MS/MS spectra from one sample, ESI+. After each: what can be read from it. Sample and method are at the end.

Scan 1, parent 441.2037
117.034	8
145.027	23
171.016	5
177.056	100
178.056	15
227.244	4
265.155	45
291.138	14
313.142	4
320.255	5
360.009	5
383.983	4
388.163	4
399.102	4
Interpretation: [M+H]+ of C24H28N2O6. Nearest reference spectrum Diferuloyl putrescine, Oc1ccc(C=CC(=O)NCCCCNC(=O)C=Cc2ccc(O)c(OC)c2)cc1OC; the fit is partial, so an isomer is as likely. Belongs to Phenols. Elutes at 3.5 min.

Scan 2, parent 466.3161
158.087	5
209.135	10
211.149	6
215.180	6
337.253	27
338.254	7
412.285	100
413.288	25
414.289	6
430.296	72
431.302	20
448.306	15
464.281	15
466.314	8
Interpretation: [M+H]+ of C26H43NO6. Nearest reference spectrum glycocholic acid, CC12C(O)CC3C(C(O)CC4CC(O)CCC43C)C1CCC2C(C)CCC(=O)NCC(=O)O; the fit is partial, so an isomer is as likely. (Steroids and steroid derivatives). Elutes at 4.2 min.

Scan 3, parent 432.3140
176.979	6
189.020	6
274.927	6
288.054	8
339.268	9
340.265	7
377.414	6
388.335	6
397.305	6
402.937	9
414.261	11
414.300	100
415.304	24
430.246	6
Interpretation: Ion formula C26H42NO4+; adduct and structure open. Elutes at 4.1 min.

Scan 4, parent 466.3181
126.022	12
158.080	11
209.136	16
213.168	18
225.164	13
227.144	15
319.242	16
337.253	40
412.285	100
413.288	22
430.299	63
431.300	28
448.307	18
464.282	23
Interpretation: [M+H]+ of C26H43NO6. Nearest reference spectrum glycocholic acid, CC(CCC(=O)NCC(=O)O)C1CCC2C3C(O)CC4CC(O)CCC4(C)C3CC(O)C12C; the fit is partial, so an isomer is as likely. Elutes at 4.1 min.

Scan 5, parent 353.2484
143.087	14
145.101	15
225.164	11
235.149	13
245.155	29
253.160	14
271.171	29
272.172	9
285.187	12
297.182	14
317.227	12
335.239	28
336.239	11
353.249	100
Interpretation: Ion formula C24H33O2+; adduct and structure open. Likely class: Steroids and steroid derivatives. May be an in-source fragment. Elutes at 4.2 min.

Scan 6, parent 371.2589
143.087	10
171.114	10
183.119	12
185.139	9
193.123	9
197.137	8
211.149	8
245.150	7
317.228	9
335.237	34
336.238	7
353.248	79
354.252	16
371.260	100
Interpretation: Peaks explained: 353.248 C24H33O2+, 335.237 C24H31O+, 193.123 C12H17O2+, 143.087 C11H11+. Ion formula C24H35O3+; adduct and structure open. May be an in-source fragment. Elutes at 4.2 min.

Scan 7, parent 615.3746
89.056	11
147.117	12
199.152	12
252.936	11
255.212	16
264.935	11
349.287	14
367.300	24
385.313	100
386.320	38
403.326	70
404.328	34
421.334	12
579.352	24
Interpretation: Ion formula C32H55O11+; adduct and structure open. Likely class: Steroids and steroid derivatives. Elutes at 4.1 min.

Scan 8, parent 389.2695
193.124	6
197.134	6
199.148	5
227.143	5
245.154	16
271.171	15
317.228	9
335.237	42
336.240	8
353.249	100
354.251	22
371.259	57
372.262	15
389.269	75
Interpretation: Peaks explained: 371.259 C24H35O3+, 353.249 C24H33O2+, 335.237 C24H31O+. Ion formula C24H37O4+; adduct and structure open. Likely class: Steroids and steroid derivatives. Elutes at 4.2 min.

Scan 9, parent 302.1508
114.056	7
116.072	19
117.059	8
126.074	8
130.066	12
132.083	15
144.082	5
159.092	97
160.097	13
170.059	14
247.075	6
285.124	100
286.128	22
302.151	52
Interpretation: [M+H]+ of C16H19N3O3. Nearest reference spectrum trp-pro, NC(Cc1c[nH]c2ccccc12)C(=O)N1CCCC1C(=O)O; the fit is partial, so an isomer is as likely. Elutes at 2.4 min.

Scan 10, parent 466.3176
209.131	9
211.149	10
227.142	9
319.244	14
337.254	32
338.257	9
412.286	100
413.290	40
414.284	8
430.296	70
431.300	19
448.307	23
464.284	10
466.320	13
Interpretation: Level 2: glycocholic acid | C26H43NO6 | [M+H]+ | CC(CCC(=O)NCC(=O)O)C1CCC2C3C(O)CC4CC(O)CCC4(C)C3CC(O)C12C. (Lipids and lipid-like molecules > Steroids and steroid derivatives). Elutes at 4.2 min.

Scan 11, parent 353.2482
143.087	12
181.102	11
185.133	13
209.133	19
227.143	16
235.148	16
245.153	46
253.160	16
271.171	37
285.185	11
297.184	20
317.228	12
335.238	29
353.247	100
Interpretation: Ion formula C24H33O2+; adduct and structure open. Likely class: Steroids and steroid derivatives. May be an in-source fragment. Elutes at 4.2 min.

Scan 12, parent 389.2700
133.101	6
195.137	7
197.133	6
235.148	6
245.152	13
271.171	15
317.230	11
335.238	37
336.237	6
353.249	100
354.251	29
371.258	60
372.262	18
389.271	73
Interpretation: Ion formula C24H37O4+; adduct and structure open. Likely class: Steroids and steroid derivatives. Elutes at 4.2 min.

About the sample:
Organism or sample type: Homo sapiens
Mass spectrometer: impact
Study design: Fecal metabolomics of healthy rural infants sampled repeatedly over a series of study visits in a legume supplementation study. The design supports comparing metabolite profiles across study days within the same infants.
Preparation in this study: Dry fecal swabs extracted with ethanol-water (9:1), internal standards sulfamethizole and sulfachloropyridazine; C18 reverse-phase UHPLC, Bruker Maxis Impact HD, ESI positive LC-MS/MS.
Extract: ethanol-water (9:1)
Method: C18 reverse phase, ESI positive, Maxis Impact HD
Material: feces
Time: day 2
Clinical group: healthy
Study: Malawi Legume Study
Accession: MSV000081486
